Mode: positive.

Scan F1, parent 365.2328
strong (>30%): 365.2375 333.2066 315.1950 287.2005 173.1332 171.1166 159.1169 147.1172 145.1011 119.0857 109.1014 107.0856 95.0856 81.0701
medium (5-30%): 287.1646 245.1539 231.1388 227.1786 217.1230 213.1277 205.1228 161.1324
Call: C21H33O5+; most likely C21H32O5 as [M+H]+. No structure assigned. Eluted at 9.8 min.
Peak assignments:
  81.0701 C6H9+
  95.0856 C7H11+
  107.0856 C8H11+
  109.1014 C8H13+
  119.0857 C9H11+
  145.1011 C11H13+
  147.1172 C11H15+
  159.1169 C12H15+
  161.1324 C12H17+
  171.1166 C13H15+
  173.1332 C13H17+
  205.1228 C13H17O2+
  217.1230 C14H17O2+
  227.1786 C17H23+
  231.1388 C15H19O2+
  245.1539 C16H21O2+
  287.1646 C18H23O3+
  287.2005 C19H27O2+
  315.1950 C20H27O3+
  333.2066 C20H29O4+

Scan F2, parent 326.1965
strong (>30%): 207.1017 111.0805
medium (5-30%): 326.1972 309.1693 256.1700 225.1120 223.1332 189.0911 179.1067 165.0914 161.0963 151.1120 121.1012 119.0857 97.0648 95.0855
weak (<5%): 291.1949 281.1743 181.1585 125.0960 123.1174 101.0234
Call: Tentative composition C17H28NO5+. Eluted at 9.8 min.
Peak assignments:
  95.0855 C7H11+
  97.0648 C6H9O+
  101.0234 C4H5O3+
  111.0805 C7H11O+
  119.0857 C9H11+
  121.1012 C9H13+
  123.1174 C9H15+
  125.0960 C8H13O+
  151.1120 C10H15O+
  161.0963 C11H13O+
  165.0914 C10H13O2+
  179.1067 C11H15O2+
  181.1585 C12H21O+
  207.1017 C12H15O3+
  223.1332 C13H19O3+
  225.1120 C12H17O4+
  281.1743 C16H25O4+
  309.1693 C17H25O5+
  326.1972 C17H28NO5+ (precursor)

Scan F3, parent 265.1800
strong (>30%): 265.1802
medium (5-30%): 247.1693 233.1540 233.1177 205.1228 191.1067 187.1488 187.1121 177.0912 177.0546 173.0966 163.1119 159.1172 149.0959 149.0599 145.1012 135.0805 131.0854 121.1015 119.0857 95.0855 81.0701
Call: Ion formula C16H25O3+; adduct and structure open. Eluted at 9.8 min.
Peak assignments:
  81.0701 C6H9+
  95.0855 C7H11+
  119.0857 C9H11+
  121.1015 C9H13+
  131.0854 C10H11+
  135.0805 C9H11O+
  145.1012 C11H13+
  149.0599 C9H9O2+
  149.0959 C10H13O+
  159.1172 C12H15+
  163.1119 C11H15O+
  177.0912 C11H13O2+
  187.1121 C13H15O+
  187.1488 C14H19+
  191.1067 C12H15O2+
  205.1228 C13H17O2+
  233.1540 C15H21O2+
  247.1693 C16H23O2+
  265.1802 C16H25O3+ (precursor)

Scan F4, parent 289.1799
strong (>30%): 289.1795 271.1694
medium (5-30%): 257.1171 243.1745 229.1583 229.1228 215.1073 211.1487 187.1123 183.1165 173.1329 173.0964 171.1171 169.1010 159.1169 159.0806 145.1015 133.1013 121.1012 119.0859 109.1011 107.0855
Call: Ion formula C18H25O3+; adduct and structure open. Eluted at 9.8 min.
Peak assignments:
  107.0855 C8H11+
  109.1011 C8H13+
  119.0859 C9H11+
  121.1012 C9H13+
  133.1013 C10H13+
  145.1015 C11H13+
  159.0806 C11H11O+
  159.1169 C12H15+
  169.1010 C13H13+
  171.1171 C13H15+
  173.0964 C12H13O+
  173.1329 C13H17+
  183.1165 C14H15+
  187.1123 C13H15O+
  211.1487 C16H19+
  215.1073 C14H15O2+
  229.1228 C15H17O2+
  229.1583 C16H21O+
  243.1745 C17H23O+
  271.1694 C18H23O2+
  289.1795 C18H25O3+ (precursor)

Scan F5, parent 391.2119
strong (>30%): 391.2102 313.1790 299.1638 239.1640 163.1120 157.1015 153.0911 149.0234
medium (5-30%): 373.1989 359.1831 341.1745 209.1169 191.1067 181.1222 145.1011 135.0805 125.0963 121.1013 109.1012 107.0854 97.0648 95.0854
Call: Ion formula C22H31O6+; adduct and structure open. Eluted at 9.8 min.
Peak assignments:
  95.0854 C7H11+
  97.0648 C6H9O+
  107.0854 C8H11+
  109.1012 C8H13+
  121.1013 C9H13+
  125.0963 C8H13O+
  135.0805 C9H11O+
  145.1011 C11H13+
  149.0234 C8H5O3+
  153.0911 C9H13O2+
  157.1015 C12H13+
  163.1120 C11H15O+
  181.1222 C11H17O2+
  191.1067 C12H15O2+
  209.1169 C12H17O3+
  239.1640 C14H23O3+
  299.1638 C19H23O3+
  313.1790 C20H25O3+
  341.1745 C21H25O4+
  391.2102 C22H31O6+ (precursor)

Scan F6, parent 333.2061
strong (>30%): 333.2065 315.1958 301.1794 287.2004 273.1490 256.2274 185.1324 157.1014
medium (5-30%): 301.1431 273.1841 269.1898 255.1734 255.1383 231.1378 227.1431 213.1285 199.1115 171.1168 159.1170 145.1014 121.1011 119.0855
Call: Ion formula C20H29O4+; adduct and structure open. Eluted at 9.8 min.
Peak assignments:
  119.0855 C9H11+
  121.1011 C9H13+
  145.1014 C11H13+
  157.1014 C12H13+
  159.1170 C12H15+
  171.1168 C13H15+
  185.1324 C14H17+
  199.1115 C14H15O+
  213.1285 C15H17O+
  227.1431 C16H19O+
  231.1378 C15H19O2+
  255.1383 C17H19O2+
  255.1734 C18H23O+
  269.1898 C19H25O+
  273.1490 C17H21O3+
  273.1841 C18H25O2+
  287.2004 C19H27O2+
  301.1794 C19H25O3+
  315.1958 C20H27O3+
  333.2065 C20H29O4+ (precursor)

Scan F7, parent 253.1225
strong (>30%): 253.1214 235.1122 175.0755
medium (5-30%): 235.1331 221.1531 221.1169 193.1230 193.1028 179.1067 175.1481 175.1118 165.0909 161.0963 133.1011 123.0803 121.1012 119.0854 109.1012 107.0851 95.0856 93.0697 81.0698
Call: Ion formula C17H17O2+; adduct and structure open. Eluted at 9.8 min.
Peak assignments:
  81.0698 C6H9+
  93.0697 C7H9+
  95.0856 C7H11+
  107.0851 C8H11+
  119.0854 C9H11+
  121.1012 C9H13+
  123.0803 C8H11O+
  133.1011 C10H13+
  161.0963 C11H13O+
  165.0909 C10H13O2+
  175.0755 C11H11O2+
  235.1122 C17H15O+
  253.1214 C17H17O2+ (precursor)

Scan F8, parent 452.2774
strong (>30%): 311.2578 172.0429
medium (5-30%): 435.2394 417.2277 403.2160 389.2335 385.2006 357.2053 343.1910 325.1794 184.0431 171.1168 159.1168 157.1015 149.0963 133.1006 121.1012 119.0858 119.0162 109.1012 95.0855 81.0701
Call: Lipid: LPE 16:1 (C21H42NO7P, [M+H]+). Eluted at 9.8 min.
Peak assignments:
  81.0701 C6H9+
  95.0855 C7H11+
  109.1012 C8H13+
  119.0858 C9H11+
  121.1012 C9H13+
  133.1006 C10H13+
  149.0963 C10H13O+
  157.1015 C12H13+
  159.1168 C12H15+
  171.1168 C13H15+
  311.2578 C19H35O3+
  357.2053 C15H34O7P+

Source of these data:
Source given for the study: environmental samples
Mass spectrometer: Q Exactive
Preparation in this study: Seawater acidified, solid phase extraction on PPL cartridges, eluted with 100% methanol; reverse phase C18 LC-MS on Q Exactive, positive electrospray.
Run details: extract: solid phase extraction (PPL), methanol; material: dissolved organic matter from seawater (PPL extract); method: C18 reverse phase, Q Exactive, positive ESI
Title: Lab ETNP 2017 and 2018
